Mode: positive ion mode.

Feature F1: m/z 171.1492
x=55.0549 y=8 C4H7+; x=69.0704 y=2; x=72.0450 y=83 C3H6NO+ (loss of C6H13N); x=72.0814 y=14 C4H10N+ (loss of C5H9NO); x=83.0861 y=26 C6H11+ (loss of C3H8N2O); x=89.0715 y=100 C3H9N2O+ (loss of C6H10); x=98.0968 y=3; x=126.0914 y=3; x=143.1176 y=3; x=165.9859 y=2; x=171.1492 y=90 C9H19N2O+ (precursor)
Interpretation: C9H19N2O+; most likely C9H18N2O as [M+H]+. No structure assigned. (p = 0.94). Retention time: 2.2 min.
Candidates for C9H18N2O [M+H]+, with the chance of each: 3-Cyclohexyl-1,1-dimethylurea, CN(C)C(=O)NC1CCCCC1: 38%; something else: 62%

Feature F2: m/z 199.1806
x=55.0551 y=4; x=69.0703 y=4; x=72.0450 y=5 C3H6NO+; x=74.0970 y=100 C4H12N+; x=83.0862 y=6 C6H11+; x=100.0761 y=33 C5H10NO+ (loss of C6H13N); x=117.1022 y=3; x=193.9473 y=7; x=194.9436 y=21; x=199.1807 y=25 C11H23N2O+ (precursor)
Interpretation: C11H23N2O+; most likely C11H22N2O as [M+H]+. No structure assigned. (p = 0.95). Retention time: 2.4 min.
Candidates for C11H22N2O [M+H]+, with the chance of each: 3-cyclohexyl-1,1-diethylurea, CCN(CC)C(=O)NC1CCCCC1: 20%; something else: 80%

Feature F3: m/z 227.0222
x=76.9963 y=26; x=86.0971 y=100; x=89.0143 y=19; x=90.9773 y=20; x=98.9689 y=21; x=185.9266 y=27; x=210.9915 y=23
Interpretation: Unknown. Retention time: 2.4 min.

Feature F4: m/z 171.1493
x=55.0550 y=9 C4H7+; x=72.0450 y=88 C3H6NO+ (loss of C6H13N); x=72.0814 y=4 C4H10N+ (loss of C5H9NO); x=83.0861 y=27 C6H11+ (loss of C3H8N2O); x=89.0715 y=100 C3H9N2O+ (loss of C6H10); x=141.9702 y=3; x=165.9872 y=2; x=171.1493 y=98 C9H19N2O+ (precursor)
Interpretation: C9H19N2O+; most likely C9H18N2O as [M+H]+. No structure assigned. (p = 0.90). Retention time: 2.3 min.
Candidates for C9H18N2O [M+H]+, with the chance of each: 3-Cyclohexyl-1,1-dimethylurea, CN(C)C(=O)NC1CCCCC1: 28%; something else: 72%

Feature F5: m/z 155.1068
x=51.9407 y=5; x=57.0342 y=16 C3H5O+ (loss of C6H10O); x=67.0549 y=20 C5H7+ (loss of C4H8O2); x=69.0706 y=4 C5H9+ (loss of C4H6O2); x=71.0499 y=9 C4H7O+ (loss of C5H8O); x=72.9380 y=11; x=81.0705 y=9 C6H9+ (loss of C3H6O2); x=90.9480 y=5; x=95.0861 y=24 C7H11+ (loss of C2H4O2); x=97.0652 y=8 C6H9O+ (loss of C3H6O); x=99.0446 y=7 C5H7O2+ (loss of C4H8); x=109.1015 y=100 C8H13+ (loss of CH2O2); x=113.0600 y=10 C6H9O2+ (loss of C3H6); x=113.0961 y=5 C7H13O+ (loss of C2H2O); x=113.9640 y=11; x=116.9664 y=18; x=130.9821 y=5; x=131.9513 y=4; x=131.9732 y=4; x=131.9823 y=9; x=137.0962 y=8 C9H13O+ (loss of H2O); x=155.1061 y=15 C9H15O2+ (precursor)
Interpretation: C9H15O2+; most likely C9H14O2 as [M+H]+. No structure assigned. (p = 0.93). Retention time: 2.7 min.

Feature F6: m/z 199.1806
x=55.0548 y=2; x=69.0706 y=3; x=72.0451 y=7 C3H6NO+; x=74.0970 y=100 C4H12N+; x=83.0862 y=8 C6H11+; x=86.0971 y=4 C5H12N+; x=100.0762 y=32 C5H10NO+ (loss of C6H13N); x=117.1028 y=3; x=193.9475 y=6; x=194.9437 y=22; x=199.1803 y=23 C11H23N2O+ (precursor)
Interpretation: C11H23N2O+; most likely C11H22N2O as [M+H]+. No structure assigned. (p = 0.94). Retention time: 2.3 min.
Candidates for C11H22N2O [M+H]+, with the chance of each: 3-cyclohexyl-1,1-diethylurea, CCN(CC)C(=O)NC1CCCCC1: 20%; something else: 80%

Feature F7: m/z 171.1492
x=55.0551 y=8 C4H7+; x=72.0450 y=90 C3H6NO+ (loss of C6H13N); x=72.0814 y=3; x=83.0860 y=27 C6H11+ (loss of C3H8N2O); x=89.0714 y=100 C3H9N2O+ (loss of C6H10); x=111.0443 y=3; x=132.9789 y=2; x=141.9709 y=4; x=148.9771 y=2; x=165.9863 y=2; x=171.1493 y=92 C9H19N2O+ (precursor)
Interpretation: C9H19N2O+; most likely C9H18N2O as [M+H]+. No structure assigned. (p = 0.90). Retention time: 2.6 min.
Candidates for C9H18N2O [M+H]+, with the chance of each: 3-Cyclohexyl-1,1-dimethylurea, CN(C)C(=O)NC1CCCCC1: 28%; something else: 72%

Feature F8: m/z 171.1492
x=55.0549 y=10 C4H7+; x=72.0450 y=90 C3H6NO+ (loss of C6H13N); x=83.0860 y=24 C6H11+ (loss of C3H8N2O); x=89.0714 y=100 C3H9N2O+ (loss of C6H10); x=164.9846 y=2; x=165.9871 y=2; x=171.1493 y=91 C9H19N2O+ (precursor)
Interpretation: C9H19N2O+; most likely C9H18N2O as [M+H]+. No structure assigned. (p = 0.90). Retention time: 2.5 min.
Candidates for C9H18N2O [M+H]+, with the chance of each: 3-Cyclohexyl-1,1-dimethylurea, CN(C)C(=O)NC1CCCCC1: 28%; something else: 72%

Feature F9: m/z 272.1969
x=72.0452 y=12 C3H6NO+; x=72.0814 y=34 C4H10N+; x=84.0811 y=6 C5H10N+; x=88.9034 y=2; x=99.0391 y=2; x=114.0916 y=100 C6H12NO+; x=126.1275 y=4 C8H16N+; x=131.1178 y=8 C6H15N2O+; x=143.1173 y=5 C7H15N2O+; x=171.1496 y=4 C9H19N2O+; x=185.1649 y=26 C10H21N2O+ (loss of C3H5NO2); x=202.1905 y=5; x=212.1760 y=15 C11H22N3O+ (loss of C2H4O2); x=213.1597 y=32 C11H21N2O2+ (loss of C2H5NO); x=230.1863 y=24 C11H24N3O2+ (loss of C2H2O); x=244.2018 y=62 C12H26N3O2+ (loss of CO); x=254.1865 y=4 C13H24N3O2+ (loss of H2O); x=272.1954 y=10 C13H26N3O3+ (precursor)
Interpretation: C13H26N3O3+; most likely C13H25N3O3 as [M+H]+. No structure assigned. (p = 0.96). Retention time: 2.9 min.
Candidates for C13H25N3O3 [M+H]+, with the chance of each: CC(=O)NCCCCN(C=O)CCCCNC(C)=O (in silico): 14%; CC(=O)NCCCCN(CCCCNC=O)C(C)=O (in silico): 4%; something else: 82%

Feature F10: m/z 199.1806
x=55.0549 y=2; x=69.0705 y=3; x=72.0450 y=9 C3H6NO+; x=74.0970 y=100 C4H12N+; x=83.0862 y=5 C6H11+; x=86.0969 y=5 C5H12N+; x=100.0761 y=29 C5H10NO+ (loss of C6H13N); x=107.0856 y=2; x=176.9332 y=3; x=193.9471 y=6; x=194.9436 y=17; x=199.1805 y=26 C11H23N2O+ (precursor)
Interpretation: C11H23N2O+; most likely C11H22N2O as [M+H]+. No structure assigned. (p = 0.94). Retention time: 2.2 min.
Candidates for C11H22N2O [M+H]+, with the chance of each: 3-cyclohexyl-1,1-diethylurea, CCN(CC)C(=O)NC1CCCCC1: 20%; something else: 80%

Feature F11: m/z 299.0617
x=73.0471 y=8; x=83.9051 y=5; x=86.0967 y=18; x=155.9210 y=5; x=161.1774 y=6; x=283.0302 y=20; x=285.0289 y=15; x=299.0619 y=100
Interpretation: Unknown. Retention time: 2.6 min.

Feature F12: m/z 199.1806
x=55.0549 y=3; x=69.0704 y=3; x=72.0448 y=5 C3H6NO+; x=74.0970 y=100 C4H12N+; x=83.0862 y=8 C6H11+; x=86.0969 y=3; x=100.0761 y=31 C5H10NO+ (loss of C6H13N); x=117.1026 y=3; x=176.9322 y=2; x=188.9884 y=2; x=193.9473 y=5; x=194.9437 y=25; x=199.1808 y=24 C11H23N2O+ (precursor)
Interpretation: C11H23N2O+; most likely C11H22N2O as [M+H]+. No structure assigned. Likely class: Organic carbonic acids and derivatives. (p = 0.94). Retention time: 2.5 min.
Candidates for C11H22N2O [M+H]+, with the chance of each: 3-cyclohexyl-1,1-diethylurea, CCN(CC)C(=O)NC1CCCCC1: 20%; something else: 80%

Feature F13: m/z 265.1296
x=55.0549 y=4 C4H7+; x=72.0326 y=2; x=72.0814 y=75 C4H10N+; x=81.8900 y=3; x=84.0813 y=6 C5H10N+; x=98.0602 y=7 C5H8NO+; x=120.0809 y=10 C8H10N+; x=127.0869 y=12 C6H11N2O+; x=139.0502 y=6 C6H7N2O2+; x=166.0866 y=7 C9H12NO2+ (loss of C3H5N3O); x=167.0690 y=5; x=194.1298 y=3; x=265.1295 y=100 C12H17N4O3+ (precursor)
Interpretation: The ion is best explained as C12H17N4O3+. Retention time: 2.7 min.

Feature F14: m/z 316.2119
x=62.0608 y=7 C2H8NO+; x=81.0704 y=8 C6H9+; x=84.0815 y=5 C5H10N+; x=102.0917 y=100 C5H12NO+; x=115.0396 y=3; x=123.1171 y=28 C9H15+; x=128.1074 y=5 C7H14NO+; x=268.8590 y=3; x=316.2122 y=17 C16H30NO5+ (precursor)
Interpretation: C16H30NO5+; most likely C16H29NO5 as [M+H]+. No structure assigned. Likely class: Fatty Acyls. (p = 0.90). Retention time: 2.8 min.
Candidates for C16H29NO5 [M+H]+, with the chance of each: COC(=O)CCC(=O)OCCN1C(C)(C)CC(O)CC1(C)C: 11%; CC1(C)CC(OC(=O)CCCC(=O)O)CC(C)(C)N1CCO (in silico): 3%; COC(=O)CCC(=O)OC1CC(C)(C)N(CCO)C(C)(C)C1 (in silico): 3%; something else: 83%

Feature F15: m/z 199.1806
x=55.0549 y=4; x=69.0706 y=4; x=72.0450 y=7 C3H6NO+; x=74.0971 y=100 C4H12N+; x=83.0862 y=7 C6H11+; x=98.0604 y=6 C5H8NO+; x=100.0761 y=29 C5H10NO+ (loss of C6H13N); x=140.1069 y=31 C8H14NO+ (loss of C3H9N); x=157.1334 y=10 C8H17N2O+ (loss of C3H6); x=193.9478 y=6; x=194.9435 y=20; x=199.1806 y=23 C11H23N2O+ (precursor)
Interpretation: C11H23N2O+; most likely C11H22N2O as [M+H]+. No structure assigned. Likely class: Organic carbonic acids and derivatives. (p = 0.92). Retention time: 2.8 min.
Candidates for C11H22N2O [M+H]+, with the chance of each: 3-cyclohexyl-1,1-diethylurea, CCN(CC)C(=O)NC1CCCCC1: 20%; something else: 80%

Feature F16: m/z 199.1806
x=55.0549 y=3; x=69.0706 y=4 C5H9+; x=72.0450 y=6 C3H6NO+; x=74.0970 y=100 C4H12N+; x=83.0861 y=5 C6H11+; x=86.0970 y=4; x=100.0761 y=30 C5H10NO+ (loss of C6H13N); x=117.1018 y=2; x=193.9470 y=6; x=194.9435 y=22; x=199.1807 y=26 C11H23N2O+ (precursor)
Interpretation: C11H23N2O+; most likely C11H22N2O as [M+H]+. No structure assigned. (p = 0.94). Retention time: 2.1 min.
Candidates for C11H22N2O [M+H]+, with the chance of each: 3-cyclohexyl-1,1-diethylurea, CCN(CC)C(=O)NC1CCCCC1: 20%; something else: 80%

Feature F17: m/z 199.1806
x=55.0548 y=2; x=69.0704 y=4 C5H9+; x=72.0448 y=6 C3H6NO+; x=74.0970 y=100 C4H12N+; x=83.0859 y=7 C6H11+; x=98.0603 y=14 C5H8NO+; x=100.0761 y=29 C5H10NO+ (loss of C6H13N); x=117.1017 y=2; x=139.1225 y=6 C8H15N2+ (loss of C3H8O); x=140.1071 y=84 C8H14NO+ (loss of C3H9N); x=157.1336 y=27 C8H17N2O+ (loss of C3H6); x=193.9480 y=8; x=194.9436 y=21; x=199.1804 y=22 C11H23N2O+ (precursor)
Interpretation: C11H23N2O+; most likely C11H22N2O as [M+H]+. No structure assigned. (p = 0.79). Retention time: 2.7 min.
Candidates for C11H22N2O [M+H]+, with the chance of each: 3-cyclohexyl-1,1-diethylurea, CCN(CC)C(=O)NC1CCCCC1: 34%; something else: 66%

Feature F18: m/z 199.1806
x=55.0550 y=5 C4H7+; x=69.0706 y=3; x=72.0449 y=7 C3H6NO+; x=74.0970 y=100 C4H12N+; x=83.0862 y=6 C6H11+; x=98.0606 y=5 C5H8NO+; x=100.0761 y=35 C5H10NO+ (loss of C6H13N); x=140.1069 y=42 C8H14NO+ (loss of C3H9N); x=157.1335 y=17 C8H17N2O+ (loss of C3H6); x=176.9322 y=3; x=193.9474 y=7; x=194.9436 y=20; x=199.1805 y=25 C11H23N2O+ (precursor)
Interpretation: C11H23N2O+; most likely C11H22N2O as [M+H]+. No structure assigned. (p = 0.91). Retention time: 2.6 min.
Candidates for C11H22N2O [M+H]+, with the chance of each: 3-cyclohexyl-1,1-diethylurea, CCN(CC)C(=O)NC1CCCCC1: 20%; something else: 80%

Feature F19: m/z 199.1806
x=55.0549 y=2; x=69.0706 y=4; x=72.0450 y=6 C3H6NO+; x=74.0970 y=100 C4H12N+; x=83.0861 y=8 C6H11+; x=86.0969 y=3; x=100.0761 y=32 C5H10NO+ (loss of C6H13N); x=117.1026 y=3; x=176.9331 y=2; x=193.9476 y=7; x=194.9435 y=20; x=199.1809 y=26 C11H23N2O+ (precursor)
Interpretation: C11H23N2O+; most likely C11H22N2O as [M+H]+. No structure assigned. Likely class: Organic carbonic acids and derivatives. (p = 0.94). Retention time: 2.5 min.
Candidates for C11H22N2O [M+H]+, with the chance of each: 3-cyclohexyl-1,1-diethylurea, CCN(CC)C(=O)NC1CCCCC1: 20%; something else: 80%

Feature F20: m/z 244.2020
x=72.0450 y=15 C3H6NO+; x=72.0813 y=18 C4H10N+; x=114.0916 y=91 C6H12NO+; x=126.1278 y=6 C8H16N+; x=131.1178 y=6 C6H15N2O+; x=185.1652 y=16 C10H21N2O+ (loss of C2H5NO); x=213.0310 y=5; x=218.7952 y=5; x=220.9853 y=7; x=221.0106 y=8; x=244.2017 y=100 C12H26N3O2+ (precursor)
Interpretation: Composition C12H26N3O2+; not identified further. (p = 1.00). Retention time: 2.1 min.

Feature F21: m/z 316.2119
x=62.0607 y=7 C2H8NO+; x=81.0704 y=8 C6H9+; x=84.0813 y=4 C5H10N+; x=102.0917 y=100 C5H12NO+; x=115.0393 y=5 C5H7O3+; x=123.1171 y=23 C9H15+; x=128.1072 y=4; x=316.2118 y=18 C16H30NO5+ (precursor)
Interpretation: C16H30NO5+; most likely C16H29NO5 as [M+H]+. No structure assigned. Likely class: Fatty Acyls. (p = 0.91). Retention time: 2.6 min.
Candidates for C16H29NO5 [M+H]+, with the chance of each: COC(=O)CCC(=O)OCCN1C(C)(C)CC(O)CC1(C)C: 11%; CC1(C)CC(OC(=O)CCCC(=O)O)CC(C)(C)N1CCO (in silico): 3%; COC(=O)CCC(=O)OC1CC(C)(C)N(CCO)C(C)(C)C1 (in silico): 3%; something else: 83%

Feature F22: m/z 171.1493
x=55.0549 y=7 C4H7+; x=69.0704 y=2; x=72.0450 y=81 C3H6NO+ (loss of C6H13N); x=83.0861 y=26 C6H11+ (loss of C3H8N2O); x=89.0714 y=100 C3H9N2O+ (loss of C6H10); x=165.9870 y=2; x=171.1492 y=86 C9H19N2O+ (precursor)
Interpretation: C9H19N2O+; most likely C9H18N2O as [M+H]+. No structure assigned. (p = 0.91). Retention time: 2.4 min.
Candidates for C9H18N2O [M+H]+, with the chance of each: 3-Cyclohexyl-1,1-dimethylurea, CN(C)C(=O)NC1CCCCC1: 28%; something else: 72%

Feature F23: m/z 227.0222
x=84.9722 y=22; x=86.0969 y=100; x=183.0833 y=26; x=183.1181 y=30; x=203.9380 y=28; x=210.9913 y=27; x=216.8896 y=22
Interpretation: No annotation. Retention time: 2.5 min.

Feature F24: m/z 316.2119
x=62.0607 y=6 C2H8NO+; x=81.0704 y=8 C6H9+; x=84.0814 y=4; x=102.0917 y=100 C5H12NO+; x=115.0392 y=5 C5H7O3+; x=123.1170 y=23 C9H15+; x=128.1071 y=4 C7H14NO+; x=316.2117 y=19 C16H30NO5+ (precursor)
Interpretation: C16H30NO5+; most likely C16H29NO5 as [M+H]+. No structure assigned. (p = 0.91). Retention time: 2.7 min.
Candidates for C16H29NO5 [M+H]+, with the chance of each: COC(=O)CCC(=O)OCCN1C(C)(C)CC(O)CC1(C)C: 11%; CC1(C)CC(OC(=O)CCCC(=O)O)CC(C)(C)N1CCO (in silico): 3%; COC(=O)CCC(=O)OC1CC(C)(C)N(CCO)C(C)(C)C1 (in silico): 3%; something else: 83%

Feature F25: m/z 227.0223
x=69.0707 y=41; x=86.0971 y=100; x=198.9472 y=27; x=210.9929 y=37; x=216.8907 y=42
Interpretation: Not annotated. Retention time: 2.3 min.

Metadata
Source: Synechococcus sp. PCC 7502
Acquired on: Q Exactive HF
Preparation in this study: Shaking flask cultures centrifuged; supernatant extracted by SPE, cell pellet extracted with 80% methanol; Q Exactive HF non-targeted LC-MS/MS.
Material: culture supernatant
Extract: solid phase extraction
Setting: shaking flask culture
Title: Non-targeted metabolomics with extracts of 20 cyanobacterial strains - contribution to microbeMASST
Tags: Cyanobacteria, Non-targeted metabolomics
